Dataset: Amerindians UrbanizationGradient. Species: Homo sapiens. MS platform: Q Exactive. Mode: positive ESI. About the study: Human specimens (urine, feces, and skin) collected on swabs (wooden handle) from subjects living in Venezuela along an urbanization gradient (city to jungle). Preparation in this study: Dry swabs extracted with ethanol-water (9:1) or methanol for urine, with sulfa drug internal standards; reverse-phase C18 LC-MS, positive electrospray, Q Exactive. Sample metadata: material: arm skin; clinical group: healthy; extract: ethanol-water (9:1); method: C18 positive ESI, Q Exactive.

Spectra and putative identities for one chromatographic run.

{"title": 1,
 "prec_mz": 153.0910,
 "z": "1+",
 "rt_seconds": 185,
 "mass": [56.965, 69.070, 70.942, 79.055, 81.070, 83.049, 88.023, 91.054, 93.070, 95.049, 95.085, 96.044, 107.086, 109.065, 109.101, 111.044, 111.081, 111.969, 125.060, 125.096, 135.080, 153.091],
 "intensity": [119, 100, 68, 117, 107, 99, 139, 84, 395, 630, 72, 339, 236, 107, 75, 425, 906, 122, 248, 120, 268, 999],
 "assignment": ["", "C5H9+ (C4H4O2 lost)", "", "C6H7+ (C3H6O2 lost)", "C6H9+ (C3H4O2 lost)", "C5H7O+ (C4H6O lost)", "", "C7H7+ (C2H6O2 lost)", "C7H9+ (C2H4O2 lost)", "C6H7O+ (C3H6O lost)", "C7H11+ (C2H2O2 lost)", "", "C8H11+ (CH2O2 lost)", "C7H9O+ (C2H4O lost)", "C8H13+ (CO2 lost)", "C6H7O2+ (C3H6 lost)", "C7H11O+ (C2H2O lost)", "", "C7H9O2+ (C2H4 lost)", "", "C9H11O+ (H2O lost)", "C9H13O2+ (precursor)"]}
Ion formula C9H13O2+; adduct and structure open.

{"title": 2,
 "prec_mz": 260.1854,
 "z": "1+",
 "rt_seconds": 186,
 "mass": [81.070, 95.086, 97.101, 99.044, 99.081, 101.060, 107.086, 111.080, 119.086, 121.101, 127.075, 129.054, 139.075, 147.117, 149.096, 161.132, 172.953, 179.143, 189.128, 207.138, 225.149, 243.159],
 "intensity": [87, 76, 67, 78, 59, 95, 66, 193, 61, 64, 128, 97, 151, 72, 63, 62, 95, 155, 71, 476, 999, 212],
 "assignment": ["C6H9+ (C7H17NO4 lost)", "C7H11+ (C6H15NO4 lost)", "C7H13+ (C6H13NO4 lost)", "C5H7O2+ (C8H19NO2 lost)", "C6H11O+ (C7H15NO3 lost)", "C5H9O2+ (C8H17NO2 lost)", "C8H11+ (C5H15NO4 lost)", "C7H11O+ (C6H15NO3 lost)", "C9H11+ (C4H15NO4 lost)", "", "C7H11O2+ (C6H15NO2 lost)", "C6H9O3+ (C7H17NO lost)", "C8H11O2+ (C5H15NO2 lost)", "C11H15+ (C2H11NO4 lost)", "C10H13O+ (C3H13NO3 lost)", "C12H17+ (CH9NO4 lost)", "", "C12H19O+ (CH7NO3 lost)", "C13H17O+ (H9NO3 lost)", "C13H19O2+ (2 H2O + NH3 lost)", "C13H21O3+ (H2O + NH3 lost)", "C13H23O4+ (NH3 lost)"]}
Ion formula C13H26NO4+; adduct and structure open.

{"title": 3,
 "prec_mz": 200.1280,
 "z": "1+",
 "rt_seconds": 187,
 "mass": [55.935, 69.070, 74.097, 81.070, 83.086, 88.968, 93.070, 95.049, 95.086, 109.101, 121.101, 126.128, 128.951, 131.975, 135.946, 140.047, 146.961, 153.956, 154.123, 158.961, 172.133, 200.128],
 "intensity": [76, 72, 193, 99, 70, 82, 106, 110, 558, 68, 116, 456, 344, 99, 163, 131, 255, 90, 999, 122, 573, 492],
 "assignment": ["", "C5H9+ (C5H9NO3 lost)", "C4H12N+ (C6H6O3 lost)", "C6H9+ (C4H9NO3 lost)", "C6H11+ (C4H7NO3 lost)", "", "C7H9+ (C3H9NO3 lost)", "C6H7O+ (C4H11NO2 lost)", "C7H11+ (C3H7NO3 lost)", "C8H13+ (C2H5NO3 lost)", "", "C8H16N+ (C2H2O3 lost)", "", "", "", "C7H8O3+•", "", "", "C9H16NO+ (CH2O2 lost)", "", "C9H18NO2+ (CO lost)", "C10H18NO3+ (precursor)"]}
Ion formula C10H18NO3+; adduct and structure open.

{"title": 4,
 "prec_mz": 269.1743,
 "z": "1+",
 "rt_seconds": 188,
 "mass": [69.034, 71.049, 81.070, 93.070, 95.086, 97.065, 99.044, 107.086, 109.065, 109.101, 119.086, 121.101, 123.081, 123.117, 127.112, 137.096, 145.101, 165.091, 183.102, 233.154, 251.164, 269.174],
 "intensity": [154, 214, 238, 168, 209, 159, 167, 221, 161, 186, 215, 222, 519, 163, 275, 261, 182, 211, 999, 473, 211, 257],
 "assignment": ["C4H5O+", "C4H7O+ (C11H18O3 lost)", "C6H9+ (C9H16O4 lost)", "C7H9+ (C8H16O4 lost)", "C7H11+ (C8H14O4 lost)", "C6H9O+ (C9H16O3 lost)", "C5H7O2+ (C10H18O2 lost)", "C8H11+ (C7H14O4 lost)", "C7H9O+ (C8H16O3 lost)", "C8H13+ (C7H12O4 lost)", "C9H11+ (C6H14O4 lost)", "", "", "C9H15+ (C6H10O4 lost)", "C8H15O+ (C7H10O3 lost)", "C9H13O+ (C6H12O3 lost)", "C11H13+ (C4H12O4 lost)", "C10H13O2+ (C5H12O2 lost)", "C10H15O3+ (C5H10O lost)", "C15H21O2+ (2 H2O lost)", "C15H23O3+ (H2O lost)", "C15H25O4+ (precursor)"]}
Ion formula C15H25O4+; adduct and structure open.

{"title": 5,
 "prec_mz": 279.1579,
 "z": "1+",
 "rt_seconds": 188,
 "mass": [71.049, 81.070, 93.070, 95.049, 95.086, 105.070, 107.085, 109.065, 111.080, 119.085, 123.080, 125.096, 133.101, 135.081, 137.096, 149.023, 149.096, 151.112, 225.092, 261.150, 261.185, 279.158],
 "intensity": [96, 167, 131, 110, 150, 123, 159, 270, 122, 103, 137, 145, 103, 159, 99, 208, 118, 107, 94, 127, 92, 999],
 "assignment": ["C4H7O+", "C6H9+ (C10H14O4 lost)", "C7H9+ (C9H14O4 lost)", "C6H7O+ (C10H16O3 lost)", "C7H11+ (C9H12O4 lost)", "C8H9+ (C8H14O4 lost)", "C8H11+ (C8H12O4 lost)", "C7H9O+ (C9H14O3 lost)", "C7H11O+ (C9H12O3 lost)", "C9H11+ (C7H12O4 lost)", "", "", "", "C9H11O+ (C7H12O3 lost)", "C9H13O+ (C7H10O3 lost)", "C8H5O3+ (C8H18O lost)", "C10H13O+ (C6H10O3 lost)", "C10H15O+ (C6H8O3 lost)", "", "C16H21O3+ (H2O lost)", "", "C16H23O4+ (precursor)"]}
Ion formula C16H23O4+; adduct and structure open.

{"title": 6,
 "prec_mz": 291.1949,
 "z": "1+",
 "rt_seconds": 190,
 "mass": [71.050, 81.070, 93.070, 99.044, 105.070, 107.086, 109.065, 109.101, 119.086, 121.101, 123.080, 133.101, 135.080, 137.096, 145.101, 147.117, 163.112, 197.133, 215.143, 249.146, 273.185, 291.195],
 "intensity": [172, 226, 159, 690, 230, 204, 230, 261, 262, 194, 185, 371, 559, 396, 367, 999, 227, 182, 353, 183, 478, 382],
 "assignment": ["C4H7O+", "C6H9+", "C7H9+ (C11H18O3 lost)", "C5H7O2+ (C13H20O lost)", "C8H9+ (C10H18O3 lost)", "C8H11+ (C10H16O3 lost)", "C7H9O+ (C11H18O2 lost)", "C8H13+ (C10H14O3 lost)", "C9H11+ (C9H16O3 lost)", "", "", "", "C9H11O+ (C9H16O2 lost)", "C9H13O+ (C9H14O2 lost)", "C11H13+ (C7H14O3 lost)", "C11H15+ (C7H12O3 lost)", "C11H15O+ (C7H12O2 lost)", "C15H17+ (C3H10O3 lost)", "C15H19O+ (C3H8O2 lost)", "", "C18H25O2+ (H2O lost)", "C18H27O3+ (precursor)"]}
Ion formula C18H27O3+; adduct and structure open.

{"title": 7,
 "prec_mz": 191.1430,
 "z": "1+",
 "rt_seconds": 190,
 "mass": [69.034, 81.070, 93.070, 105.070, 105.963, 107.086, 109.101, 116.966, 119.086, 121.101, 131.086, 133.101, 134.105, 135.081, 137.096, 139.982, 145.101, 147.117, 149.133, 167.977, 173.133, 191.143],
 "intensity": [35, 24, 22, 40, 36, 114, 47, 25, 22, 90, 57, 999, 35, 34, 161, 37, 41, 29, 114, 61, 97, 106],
 "assignment": ["", "", "", "C8H9+ (C5H10O lost)", "", "C8H11+ (C5H8O lost)", "C8H13+ (C5H6O lost)", "", "", "", "C10H11+ (C3H8O lost)", "", "", "", "C9H13O+ (C4H6 lost)", "", "C11H13+ (C2H6O lost)", "", "C11H17+ (C2H2O lost)", "", "C13H17+ (H2O lost)", "C13H19O+ (precursor)"]}
Ion formula C13H19O+; adduct and structure open.

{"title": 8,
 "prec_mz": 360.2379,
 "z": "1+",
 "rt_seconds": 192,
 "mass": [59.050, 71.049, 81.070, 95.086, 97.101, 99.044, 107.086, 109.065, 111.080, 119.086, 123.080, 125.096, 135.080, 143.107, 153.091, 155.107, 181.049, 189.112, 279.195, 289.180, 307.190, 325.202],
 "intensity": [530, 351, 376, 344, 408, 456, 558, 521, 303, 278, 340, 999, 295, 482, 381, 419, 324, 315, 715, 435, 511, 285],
 "assignment": ["C3H7O+", "C4H7O+", "C6H9+", "C7H11+", "C7H13+", "C5H7O2+", "C8H11+", "C7H9O+", "C7H11O+", "C9H11+", "", "", "C9H11O+", "C8H15O2+", "C9H13O2+", "C9H15O2+", "C9H9O4+ (C9H25NO2 lost)", "C9H17O4+ (C9H17NO2 lost)", "C17H27O3+ (CH7NO3 lost)", "C18H25O3+ (H9NO3 lost)", "C18H27O4+ (2 H2O + NH3 lost)", "C18H29O5+ (H2O + NH3 lost)"]}
C18H34NO6+; most likely C18H30O6 as [M+NH4]+. No structure assigned.

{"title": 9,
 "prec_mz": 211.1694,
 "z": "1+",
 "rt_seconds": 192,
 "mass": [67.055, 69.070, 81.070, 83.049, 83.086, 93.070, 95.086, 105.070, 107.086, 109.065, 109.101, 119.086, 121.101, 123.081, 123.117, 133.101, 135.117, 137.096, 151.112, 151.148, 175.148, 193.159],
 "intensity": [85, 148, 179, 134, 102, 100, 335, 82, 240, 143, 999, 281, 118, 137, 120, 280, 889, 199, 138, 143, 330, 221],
 "assignment": ["C5H7+ (C8H16O2 lost)", "C5H9+ (C8H14O2 lost)", "C6H9+ (C7H14O2 lost)", "C5H7O+ (C8H16O lost)", "C6H11+ (C7H12O2 lost)", "C7H9+ (C6H14O2 lost)", "C7H11+ (C6H12O2 lost)", "C8H9+ (C5H14O2 lost)", "C8H11+ (C5H12O2 lost)", "C7H9O+ (C6H14O lost)", "C8H13+ (C5H10O2 lost)", "", "", "", "C9H15+ (C4H8O2 lost)", "", "C10H15+ (C3H8O2 lost)", "C9H13O+ (C4H10O lost)", "C10H15O+ (C3H8O lost)", "C11H19+ (C2H4O2 lost)", "C13H19+ (2 H2O lost)", "C13H21O+ (H2O lost)"]}
C13H23O2+; most likely C13H22O2 as [M+H]+. No structure assigned.

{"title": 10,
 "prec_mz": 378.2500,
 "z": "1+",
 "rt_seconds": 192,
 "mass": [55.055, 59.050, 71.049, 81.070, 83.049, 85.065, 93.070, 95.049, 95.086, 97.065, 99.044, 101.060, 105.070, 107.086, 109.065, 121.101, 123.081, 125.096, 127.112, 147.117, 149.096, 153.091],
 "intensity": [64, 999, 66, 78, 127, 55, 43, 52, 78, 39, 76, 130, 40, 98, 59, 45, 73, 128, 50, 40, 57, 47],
 "assignment": ["C4H7+", "C3H7O+", "C4H7O+", "C6H9+", "C5H7O+", "C5H9O+", "C7H9+", "C6H7O+", "C7H11+", "", "C5H7O2+", "C5H9O2+", "", "C8H11+", "C7H9O+", "", "", "", "C8H15O+", "", "C10H13O+", "C9H13O2+"]}
C18H36NO7+; most likely C18H32O7 as [M+NH4]+. No structure assigned.

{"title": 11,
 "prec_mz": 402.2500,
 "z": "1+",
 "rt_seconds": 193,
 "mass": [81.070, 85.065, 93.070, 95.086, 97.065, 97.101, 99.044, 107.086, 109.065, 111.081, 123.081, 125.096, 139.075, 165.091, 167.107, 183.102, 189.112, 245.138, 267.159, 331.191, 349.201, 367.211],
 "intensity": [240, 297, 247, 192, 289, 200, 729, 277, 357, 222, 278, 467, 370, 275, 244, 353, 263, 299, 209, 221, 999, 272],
 "assignment": ["C6H9+", "C5H9O+", "C7H9+", "C7H11+", "C6H9O+", "C7H13+", "C5H7O2+", "C8H11+", "C7H9O+", "C7H11O+", "", "", "C8H11O2+", "C10H13O2+", "C10H15O2+", "C10H15O3+", "C9H17O4+", "C12H21O5+ (C8H15NO2 lost)", "C15H23O4+ (C5H13NO3 lost)", "C20H27O4+ (H9NO3 lost)", "C20H29O5+ (2 H2O + NH3 lost)", "C20H31O6+ (H2O + NH3 lost)"]}
C20H36NO7+; most likely C20H32O7 as [M+NH4]+. No structure assigned.

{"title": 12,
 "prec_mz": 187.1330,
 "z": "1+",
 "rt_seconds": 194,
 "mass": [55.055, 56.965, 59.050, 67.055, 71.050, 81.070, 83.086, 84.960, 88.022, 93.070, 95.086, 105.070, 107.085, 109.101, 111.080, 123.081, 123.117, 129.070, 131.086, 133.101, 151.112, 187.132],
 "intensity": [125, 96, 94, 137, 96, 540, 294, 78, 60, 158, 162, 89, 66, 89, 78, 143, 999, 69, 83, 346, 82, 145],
 "assignment": ["C4H7+ (C6H12O3 lost)", "", "C3H7O+ (C7H12O2 lost)", "C5H7+ (C5H12O3 lost)", "C4H7O+ (C6H12O2 lost)", "C6H9+ (C4H10O3 lost)", "C6H11+ (C4H8O3 lost)", "", "", "C7H9+ (C3H10O3 lost)", "C7H11+ (C3H8O3 lost)", "C8H9+ (C2H10O3 lost)", "C8H11+ (C2H8O3 lost)", "C8H13+ (C2H6O3 lost)", "C7H11O+ (C3H8O2 lost)", "", "C9H15+ (CH2O2 + H2O lost)", "", "", "", "C10H15O+ (2 H2O lost)", "C10H19O3+ (precursor)"]}
C10H19O3+; most likely C10H18O3 as [M+H]+. No structure assigned.

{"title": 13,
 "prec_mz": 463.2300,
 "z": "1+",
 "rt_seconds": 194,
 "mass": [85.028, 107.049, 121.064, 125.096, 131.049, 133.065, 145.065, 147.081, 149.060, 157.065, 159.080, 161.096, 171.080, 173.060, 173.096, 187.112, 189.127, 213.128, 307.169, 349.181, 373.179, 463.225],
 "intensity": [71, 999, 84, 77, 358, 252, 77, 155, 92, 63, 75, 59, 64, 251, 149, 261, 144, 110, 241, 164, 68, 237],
 "assignment": ["C4H5O2+", "C7H7O+", "C8H9O+", "", "C9H7O+", "C9H9O+", "C10H9O+", "C10H11O+", "C9H9O2+", "C11H9O+", "C11H11O+", "C11H13O+", "C12H11O+", "C11H9O2+", "C12H13O+", "C13H15O+", "C13H17O+", "C15H17O+", "", "C23H25O3+ (C2H10O5 lost)", "C25H25O3+ (H10O5 lost)", ""]}
Level 3: C25H34O8 | [M+H]+ | 2-[1,7-bis(4-hydroxyphenyl)heptan-3-yloxy]-6-(hydroxymethyl)oxane-3,4,5-triol or isomer | OCC1OC(OC(CCCCc2ccc(O)cc2)CCc2ccc(O)cc2)C(O)C(O)C1O. Belongs to Diarylheptanoids.

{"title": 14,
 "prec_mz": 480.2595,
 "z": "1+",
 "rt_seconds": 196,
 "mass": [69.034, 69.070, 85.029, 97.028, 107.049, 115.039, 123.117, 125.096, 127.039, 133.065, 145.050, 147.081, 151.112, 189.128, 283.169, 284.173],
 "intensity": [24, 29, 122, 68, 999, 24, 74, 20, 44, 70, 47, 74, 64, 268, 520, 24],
 "assignment": ["C4H5O+", "", "C4H5O2+", "C5H5O2+", "C7H7O+", "", "", "", "C6H7O3+", "C9H9O+", "C6H9O4+", "C10H11O+", "", "C13H17O+", "C19H23O2+ (C6H15NO6 lost)", ""]}
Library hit: 2-[1,7-bis(4-hydroxyphenyl)heptan-3-yloxy]-6-(hydroxymethyl)oxane-3,4,5-triol; C25H34O8; [M+NH4]+; OCC1OC(OC(CCCCc2ccc(O)cc2)CCc2ccc(O)cc2)C(O)C(O)C1O. Stereochemistry is not determined.

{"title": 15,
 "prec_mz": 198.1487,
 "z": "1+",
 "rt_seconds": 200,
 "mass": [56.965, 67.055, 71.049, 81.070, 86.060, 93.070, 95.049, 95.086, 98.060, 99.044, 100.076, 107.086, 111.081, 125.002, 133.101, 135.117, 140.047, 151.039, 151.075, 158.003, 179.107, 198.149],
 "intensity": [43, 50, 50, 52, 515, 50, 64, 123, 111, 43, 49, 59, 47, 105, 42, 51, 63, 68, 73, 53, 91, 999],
 "assignment": ["", "C5H7+ (C6H13NO2 lost)", "C4H7O+ (C7H13NO lost)", "C6H9+ (C5H11NO2 lost)", "C4H8NO+ (C7H12O lost)", "C7H9+ (C4H11NO2 lost)", "C6H7O+ (C5H13NO lost)", "C7H11+ (C4H9NO2 lost)", "C5H8NO+ (C6H12O lost)", "C5H7O2+ (C6H13N lost)", "C5H10NO+ (C6H10O lost)", "C8H11+ (C3H9NO2 lost)", "C7H11O+ (C4H9NO lost)", "", "", "C10H15+ (CH5NO2 lost)", "", "", "", "", "", "C11H20NO2+ (precursor)"]}
Ion formula C11H20NO2+; adduct and structure open.

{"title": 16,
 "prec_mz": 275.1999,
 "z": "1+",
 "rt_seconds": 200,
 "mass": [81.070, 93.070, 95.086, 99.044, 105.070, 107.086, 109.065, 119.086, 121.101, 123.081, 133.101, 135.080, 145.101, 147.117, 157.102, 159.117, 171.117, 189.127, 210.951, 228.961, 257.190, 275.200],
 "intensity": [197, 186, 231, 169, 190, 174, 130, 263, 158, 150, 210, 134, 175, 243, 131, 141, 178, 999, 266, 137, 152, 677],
 "assignment": ["C6H9+ (C12H18O2 lost)", "C7H9+ (C11H18O2 lost)", "C7H11+ (C11H16O2 lost)", "C5H7O2+ (C13H20 lost)", "C8H9+ (C10H18O2 lost)", "C8H11+ (C10H16O2 lost)", "C7H9O+ (C11H18O lost)", "C9H11+ (C9H16O2 lost)", "", "", "", "C9H11O+ (C9H16O lost)", "C11H13+ (C7H14O2 lost)", "C11H15+ (C7H12O2 lost)", "C12H13+ (C6H14O2 lost)", "C12H15+ (C6H12O2 lost)", "C13H15+ (C5H12O2 lost)", "C13H17O+ (C5H10O lost)", "", "", "C18H25O+ (H2O lost)", "C18H27O2+ (precursor)"]}
Ion formula C18H27O2+; adduct and structure open.

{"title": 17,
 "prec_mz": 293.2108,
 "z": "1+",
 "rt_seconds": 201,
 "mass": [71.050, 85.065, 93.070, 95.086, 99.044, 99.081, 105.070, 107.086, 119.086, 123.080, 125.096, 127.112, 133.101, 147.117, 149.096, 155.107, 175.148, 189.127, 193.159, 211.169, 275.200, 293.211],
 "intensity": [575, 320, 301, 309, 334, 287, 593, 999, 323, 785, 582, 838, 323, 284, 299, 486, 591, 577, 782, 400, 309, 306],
 "assignment": ["C4H7O+", "C5H9O+", "C7H9+", "C7H11+ (C11H18O3 lost)", "C5H7O2+ (C13H22O lost)", "C6H11O+ (C12H18O2 lost)", "C8H9+ (C10H20O3 lost)", "C8H11+ (C10H18O3 lost)", "C9H11+ (C9H18O3 lost)", "", "", "C8H15O+ (C10H14O2 lost)", "", "C11H15+ (C7H14O3 lost)", "C10H13O+ (C8H16O2 lost)", "C9H15O2+ (C9H14O lost)", "C13H19+ (C5H10O3 lost)", "C13H17O+ (C5H12O2 lost)", "C13H21O+ (C5H8O2 lost)", "C13H23O2+ (C5H6O lost)", "C18H27O2+ (H2O lost)", "C18H29O3+ (precursor)"]}
Ion formula C18H29O3+; adduct and structure open.

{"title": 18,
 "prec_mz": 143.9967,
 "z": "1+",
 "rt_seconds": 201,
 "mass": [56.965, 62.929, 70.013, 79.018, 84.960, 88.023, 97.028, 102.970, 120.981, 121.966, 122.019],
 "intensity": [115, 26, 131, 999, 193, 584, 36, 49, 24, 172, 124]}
No confident match or formula.

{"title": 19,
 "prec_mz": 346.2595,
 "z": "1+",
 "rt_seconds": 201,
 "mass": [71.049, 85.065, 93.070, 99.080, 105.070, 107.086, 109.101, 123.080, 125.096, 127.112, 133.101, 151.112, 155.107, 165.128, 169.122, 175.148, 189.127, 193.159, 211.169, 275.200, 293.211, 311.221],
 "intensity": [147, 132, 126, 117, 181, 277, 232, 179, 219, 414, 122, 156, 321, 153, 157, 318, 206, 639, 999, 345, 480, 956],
 "assignment": ["C4H7O+", "C5H9O+", "C7H9+", "C6H11O+", "C8H9+", "C8H11+", "C8H13+", "", "", "C8H15O+", "", "C10H15O+ (C8H21NO4 lost)", "C9H15O2+ (C9H21NO3 lost)", "C11H17O+ (C7H19NO4 lost)", "C10H17O2+ (C8H19NO3 lost)", "C13H19+ (C5H17NO5 lost)", "C13H17O+ (C5H19NO4 lost)", "", "C13H23O2+ (C5H13NO3 lost)", "C18H27O2+ (H9NO3 lost)", "C18H29O3+ (2 H2O + NH3 lost)", "C18H31O4+ (H2O + NH3 lost)"]}
C18H36NO5+; most likely C18H32O5 as [M+NH4]+. No structure assigned.

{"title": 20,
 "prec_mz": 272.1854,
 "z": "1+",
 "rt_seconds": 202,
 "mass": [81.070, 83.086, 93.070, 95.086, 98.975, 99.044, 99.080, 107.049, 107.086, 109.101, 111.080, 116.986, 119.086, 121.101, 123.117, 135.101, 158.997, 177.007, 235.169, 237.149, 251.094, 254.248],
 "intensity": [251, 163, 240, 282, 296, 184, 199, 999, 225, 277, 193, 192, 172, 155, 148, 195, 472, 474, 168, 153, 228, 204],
 "assignment": ["C6H9+ (C8H17NO4 lost)", "C6H11+ (C8H15NO4 lost)", "C7H9+ (C7H17NO4 lost)", "C7H11+ (C7H15NO4 lost)", "", "C5H7O2+ (C9H19NO2 lost)", "C6H11O+ (C8H15NO3 lost)", "C7H7O+ (C7H19NO3 lost)", "C8H11+ (C6H15NO4 lost)", "C8H13+ (C6H13NO4 lost)", "C7H11O+ (C7H15NO3 lost)", "", "C9H11+ (C5H15NO4 lost)", "", "C9H15+ (C5H11NO4 lost)", "C6H15O3+ (C8H11NO lost)", "", "", "", "C14H21O3+ (H2O + NH3 lost)", "", ""]}
C14H26NO4+; most likely C14H22O4 as [M+NH4]+. No structure assigned.
